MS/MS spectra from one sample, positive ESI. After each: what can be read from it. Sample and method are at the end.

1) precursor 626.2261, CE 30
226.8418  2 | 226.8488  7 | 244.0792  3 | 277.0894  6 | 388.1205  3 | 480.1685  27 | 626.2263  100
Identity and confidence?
C23H41NNaO17+; most likely C23H41NO17 as [M+Na]+. No structure assigned. Estimated probability 0.99.
Annotated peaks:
  244.0792 = C8H15NNaO6+
  277.0894 = C9H18NaO8+
  388.1205 = C14H23NNaO10+
  480.1685 = C17H31NNaO13+
  626.2263 = C23H41NNaO17+ (precursor)

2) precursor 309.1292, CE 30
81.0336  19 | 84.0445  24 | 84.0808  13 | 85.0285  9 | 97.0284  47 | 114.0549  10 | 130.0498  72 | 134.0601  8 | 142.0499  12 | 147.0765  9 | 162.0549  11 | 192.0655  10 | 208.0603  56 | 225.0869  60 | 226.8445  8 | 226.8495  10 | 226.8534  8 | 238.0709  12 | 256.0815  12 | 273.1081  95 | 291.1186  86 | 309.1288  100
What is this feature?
C11H21N2O8+; most likely C11H20N2O8 as [M+H]+. No structure assigned. Class: Carboxylic acids and derivatives. Estimated probability 0.98.
Annotated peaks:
  81.0336 = C5H5O+
  84.0445 = C4H6NO+
  84.0808 = C5H10N+
  85.0285 = C4H5O2+
  97.0284 = C5H5O2+
  114.0549 = C5H8NO2+
  130.0498 = C5H8NO3+
  134.0601 = C8H8NO+
  142.0499 = C6H8NO3+
  147.0765 = C5H11N2O3+
  162.0549 = C9H8NO2+
  192.0655 = C10H10NO3+
  208.0603 = C10H10NO4+
  225.0869 = C10H13N2O4+
  238.0709 = C11H12NO5+
  256.0815 = C11H14NO6+
  273.1081 = C11H17N2O6+
  291.1186 = C11H19N2O7+
  309.1288 = C11H21N2O8+ (precursor)
Possible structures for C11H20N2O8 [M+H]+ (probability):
  0.45 NC(=O)CCC(NCC(=O)C(O)C(O)C(O)CO)C(=O)O
  0.03 NC(=O)CCC(NC(C=O)C(O)C(O)C(O)CO)C(=O)O (in silico)
  0.52 none of these

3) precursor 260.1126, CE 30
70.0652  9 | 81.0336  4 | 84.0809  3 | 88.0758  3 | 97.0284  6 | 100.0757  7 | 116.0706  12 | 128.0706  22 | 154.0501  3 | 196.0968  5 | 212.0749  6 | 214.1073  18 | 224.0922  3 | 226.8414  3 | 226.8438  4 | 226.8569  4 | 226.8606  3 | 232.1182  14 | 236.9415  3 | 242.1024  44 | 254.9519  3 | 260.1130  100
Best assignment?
Composition C11H18NO6+; not identified further. Class: Carboxylic acids and derivatives. Estimated probability 1.00.
Annotated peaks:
  70.0652 = C4H8N+
  81.0336 = C5H5O+
  84.0809 = C5H10N+
  88.0758 = C4H10NO+
  97.0284 = C5H5O2+
  100.0757 = C5H10NO+
  116.0706 = C5H10NO2+
  128.0706 = C6H10NO2+
  154.0501 = C7H8NO3+
  196.0968 = C10H14NO3+
  214.1073 = C10H16NO4+
  224.0922 = C11H14NO4+
  232.1182 = C10H18NO5+
  242.1024 = C11H16NO5+
  260.1130 = C11H18NO6+ (precursor)

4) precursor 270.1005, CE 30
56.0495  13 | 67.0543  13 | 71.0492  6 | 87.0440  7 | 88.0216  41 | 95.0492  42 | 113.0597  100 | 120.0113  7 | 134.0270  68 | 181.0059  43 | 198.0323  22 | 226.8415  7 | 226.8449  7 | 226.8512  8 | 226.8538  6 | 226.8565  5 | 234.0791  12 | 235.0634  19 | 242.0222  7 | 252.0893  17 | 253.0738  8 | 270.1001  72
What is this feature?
C9H20NO6S+; most likely C9H19NO6S as [M+H]+. No structure assigned. Class: Carboxylic acids and derivatives. Estimated probability 0.95.
Annotated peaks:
  56.0495 = C3H6N+
  67.0543 = C5H7+
  71.0492 = C4H7O+
  87.0440 = C4H7O2+
  88.0216 = C3H6NS+
  95.0492 = C6H7O+
  113.0597 = C6H9O2+
  120.0113 = C3H6NO2S+
  134.0270 = C4H8NO2S+
  234.0791 = C9H16NO4S+
  235.0634 = C9H15O5S+
  252.0893 = C9H18NO5S+
  253.0738 = C9H17O6S+
  270.1001 = C9H20NO6S+ (precursor)
Possible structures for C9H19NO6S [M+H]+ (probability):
  0.16 NC(CCSCC(O)C(O)C(O)CO)C(=O)O (in silico)
  0.84 none of these

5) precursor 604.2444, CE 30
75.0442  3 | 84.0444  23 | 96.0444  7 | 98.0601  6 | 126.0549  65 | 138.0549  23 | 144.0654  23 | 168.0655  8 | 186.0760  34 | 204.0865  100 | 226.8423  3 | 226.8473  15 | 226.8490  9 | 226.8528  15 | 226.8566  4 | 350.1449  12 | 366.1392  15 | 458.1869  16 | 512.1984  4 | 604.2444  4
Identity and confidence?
C23H42NO17+; most likely C23H41NO17 as [M+H]+. No structure assigned. Class: Organooxygen compounds. Estimated probability 0.95.
Annotated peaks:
  84.0444 = C4H6NO+
  96.0444 = C5H6NO+
  98.0601 = C5H8NO+
  126.0549 = C6H8NO2+
  138.0549 = C7H8NO2+
  144.0654 = C6H10NO3+
  168.0655 = C8H10NO3+
  186.0760 = C8H12NO4+
  204.0865 = C8H14NO5+
  350.1449 = C14H24NO9+
  366.1392 = C14H24NO10+
  458.1869 = C17H32NO13+
  512.1984 = C20H34NO14+
  604.2444 = C23H42NO17+ (precursor)

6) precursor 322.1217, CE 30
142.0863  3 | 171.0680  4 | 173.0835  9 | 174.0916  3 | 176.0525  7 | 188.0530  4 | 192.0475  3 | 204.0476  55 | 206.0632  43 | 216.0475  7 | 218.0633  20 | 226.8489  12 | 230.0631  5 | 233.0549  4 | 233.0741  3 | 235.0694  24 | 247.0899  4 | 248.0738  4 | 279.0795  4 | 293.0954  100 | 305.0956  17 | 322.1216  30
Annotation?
Precursor ion composition C15H20N3O3S+; no structure assigned.
Annotated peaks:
  176.0525 = C10H10NS+
  204.0476 = C11H10NOS+
  206.0632 = C11H12NOS+
  216.0475 = C12H10NOS+
  218.0633 = C12H12NOS+
  230.0631 = C13H12NOS+
  293.0954 = C14H17N2O3S+
  305.0956 = C15H17N2O3S+
  322.1216 = C15H20N3O3S+ (precursor)

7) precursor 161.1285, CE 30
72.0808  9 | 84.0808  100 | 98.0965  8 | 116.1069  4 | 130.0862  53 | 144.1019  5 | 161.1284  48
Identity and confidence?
N-Methyllysine, C7H16N2O2, [M+H]+, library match (level 2). SMILES CNCCCCC(N)C(=O)O No standard was run, so an isomer is possible. (Organic acids and derivatives / Carboxylic acids and derivatives). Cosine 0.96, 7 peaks.
Annotated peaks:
  84.0808 = C5H10N+
  98.0965 = C6H12N+
  116.1069 = C6H14NO+
  130.0862 = C6H12NO2+
  144.1019 = C7H14NO2+
  161.1284 = C7H17N2O2+ (precursor)

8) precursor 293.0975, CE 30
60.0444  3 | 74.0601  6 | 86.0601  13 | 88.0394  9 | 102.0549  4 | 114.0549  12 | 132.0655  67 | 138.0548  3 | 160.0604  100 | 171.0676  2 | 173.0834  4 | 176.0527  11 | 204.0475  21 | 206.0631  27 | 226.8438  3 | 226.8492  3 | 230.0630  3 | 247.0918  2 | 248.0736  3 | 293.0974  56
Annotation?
C10H16N2O8, seen as [M+H]+; assigned to EDTA, O=C(O)CN(CCN(CC(=O)O)CC(=O)O)CC(=O)O. Class: Carboxylic acids and derivatives. Estimated probability 0.90.
Annotated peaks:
  74.0601 = C3H8NO+
  86.0601 = C4H8NO+
  88.0394 = C3H6NO2+
  102.0549 = C4H8NO2+
  114.0549 = C5H8NO2+
  132.0655 = C5H10NO3+
  160.0604 = C6H10NO4+ (piece *CCN(CC(=O)O)CC(=O)O)
  293.0974 = C10H17N2O8+ (precursor)
Possible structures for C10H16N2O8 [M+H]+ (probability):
  0.90 EDTA, O=C(O)CN(CCN(CC(=O)O)CC(=O)O)CC(=O)O
  0.10 none of these

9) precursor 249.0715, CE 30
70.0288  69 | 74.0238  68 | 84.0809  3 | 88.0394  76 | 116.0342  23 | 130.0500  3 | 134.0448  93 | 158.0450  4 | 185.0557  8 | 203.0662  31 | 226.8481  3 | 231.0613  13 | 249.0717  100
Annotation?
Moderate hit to Aspartyl-Aspartate, NC(CC(=O)O)C(=O)NC(CC(=O)O)C(=O)O; C8H12N2O7 as [M+H]+. The formula is firmer than the structure. Compound class: Organic acids and derivatives > Carboxylic acids and derivatives. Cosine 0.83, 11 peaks.
Annotated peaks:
  70.0288 = C3H4NO+
  74.0238 = C2H4NO2+
  84.0809 = C5H10N+
  88.0394 = C3H6NO2+
  116.0342 = C4H6NO3+
  130.0500 = C5H8NO3+
  134.0448 = C4H8NO4+
  158.0450 = C6H8NO4+
  185.0557 = C7H9N2O4+
  203.0662 = C7H11N2O5+
  231.0613 = C8H11N2O6+
  249.0717 = C8H13N2O7+ (precursor)

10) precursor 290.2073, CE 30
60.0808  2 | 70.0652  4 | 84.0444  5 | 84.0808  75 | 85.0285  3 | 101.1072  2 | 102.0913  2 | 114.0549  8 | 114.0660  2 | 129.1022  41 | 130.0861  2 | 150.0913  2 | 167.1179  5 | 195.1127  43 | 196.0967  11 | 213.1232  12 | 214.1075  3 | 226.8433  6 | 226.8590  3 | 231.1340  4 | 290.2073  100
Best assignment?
Composition C13H28N3O4+; not identified further. Estimated probability 0.99.
Annotated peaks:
  70.0652 = C4H8N+
  84.0444 = C4H6NO+
  84.0808 = C5H10N+
  114.0549 = C5H8NO2+
  129.1022 = C6H13N2O+
  195.1127 = C10H15N2O2+
  213.1232 = C10H17N2O3+
  231.1340 = C10H19N2O4+
  290.2073 = C13H28N3O4+ (precursor)

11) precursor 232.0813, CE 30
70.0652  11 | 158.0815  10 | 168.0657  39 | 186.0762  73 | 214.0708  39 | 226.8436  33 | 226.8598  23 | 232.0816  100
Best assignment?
Composition C9H14NO6+; not identified further. Estimated probability 0.99.
Annotated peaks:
  70.0652 = C4H8N+
  158.0815 = C7H12NO3+
  168.0657 = C8H10NO3+
  186.0762 = C8H12NO4+
  214.0708 = C9H12NO5+
  232.0816 = C9H14NO6+ (precursor)

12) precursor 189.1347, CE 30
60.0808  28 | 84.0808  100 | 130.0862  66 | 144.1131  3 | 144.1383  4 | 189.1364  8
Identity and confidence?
Composition C7H17N4O2+; not identified further. Class: Carboxylic acids and derivatives. Estimated probability 1.00.
Annotated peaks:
  60.0808 = C3H10N+
  84.0808 = C5H10N+
  130.0862 = C6H12NO2+
  189.1364 = C7H17N4O2+ (precursor)
